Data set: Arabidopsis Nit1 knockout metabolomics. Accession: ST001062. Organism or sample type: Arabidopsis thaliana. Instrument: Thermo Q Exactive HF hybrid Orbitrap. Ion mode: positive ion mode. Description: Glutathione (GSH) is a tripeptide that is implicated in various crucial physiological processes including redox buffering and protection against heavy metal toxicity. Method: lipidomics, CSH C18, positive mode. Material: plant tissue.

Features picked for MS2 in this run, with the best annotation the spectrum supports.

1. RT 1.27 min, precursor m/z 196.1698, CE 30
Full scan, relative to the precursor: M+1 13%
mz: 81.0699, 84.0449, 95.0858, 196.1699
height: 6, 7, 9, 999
ann: C6H9+, C4H6NO+, C7H11+, precursor
ID: Composition C12H22NO+; not identified further. Estimated probability 1.00.

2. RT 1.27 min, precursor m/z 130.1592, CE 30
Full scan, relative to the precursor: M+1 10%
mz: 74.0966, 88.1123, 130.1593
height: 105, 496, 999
ann: C4H12N+ (loss of C4H8), C5H14N+ (loss of C3H6), precursor
ID: Composition C8H20N+; not identified further. Likely class: Organonitrogen compounds. Estimated probability 1.00.

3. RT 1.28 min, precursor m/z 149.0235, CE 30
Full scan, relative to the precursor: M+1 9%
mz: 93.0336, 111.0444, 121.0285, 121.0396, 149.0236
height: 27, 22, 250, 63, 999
ann: C6H5O+ (loss of C2O2), -, C7H5O2+ (loss of CO), -, precursor
ID: Composition C8H5O3+; not identified further. Estimated probability 1.00.

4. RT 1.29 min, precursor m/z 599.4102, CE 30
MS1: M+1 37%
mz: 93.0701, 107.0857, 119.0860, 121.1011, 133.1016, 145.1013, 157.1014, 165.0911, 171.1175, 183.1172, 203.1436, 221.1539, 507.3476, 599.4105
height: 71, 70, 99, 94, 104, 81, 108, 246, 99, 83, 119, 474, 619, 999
ann: C7H9+, C8H11+, C9H11+, C9H13+, C10H13+, C11H13+, C12H13+, C10H13O2+, C13H15+, C14H15+, C14H19O+, C14H21O2+, C33H47O4+ (loss of C7H8), precursor
ID: Composition C40H55O4+; not identified further. Estimated probability 0.99.

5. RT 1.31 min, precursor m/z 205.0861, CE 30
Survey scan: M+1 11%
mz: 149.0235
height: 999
ann: C8H5O3+ (loss of C4H8)
ID: Composition C12H13O3+; not identified further. May be an in-source fragment. Estimated probability 1.00.

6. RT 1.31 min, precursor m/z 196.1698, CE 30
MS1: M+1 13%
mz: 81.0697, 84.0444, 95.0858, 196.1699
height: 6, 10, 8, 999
ann: C6H9+, C4H6NO+, C7H11+, precursor
ID: Composition C12H22NO+; not identified further. Estimated probability 1.00.

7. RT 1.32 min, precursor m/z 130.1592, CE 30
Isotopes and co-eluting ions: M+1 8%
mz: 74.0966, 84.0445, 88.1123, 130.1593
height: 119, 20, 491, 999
ann: C4H12N+ (loss of C4H8), -, C5H14N+ (loss of C3H6), precursor
ID: Composition C8H20N+; not identified further. Estimated probability 1.00.

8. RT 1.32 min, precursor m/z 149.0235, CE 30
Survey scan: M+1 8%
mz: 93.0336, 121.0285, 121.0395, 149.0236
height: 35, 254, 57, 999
ann: C6H5O+ (loss of C2O2), C7H5O2+ (loss of CO), -, precursor
ID: Composition C8H5O3+; not identified further. Estimated probability 1.00.
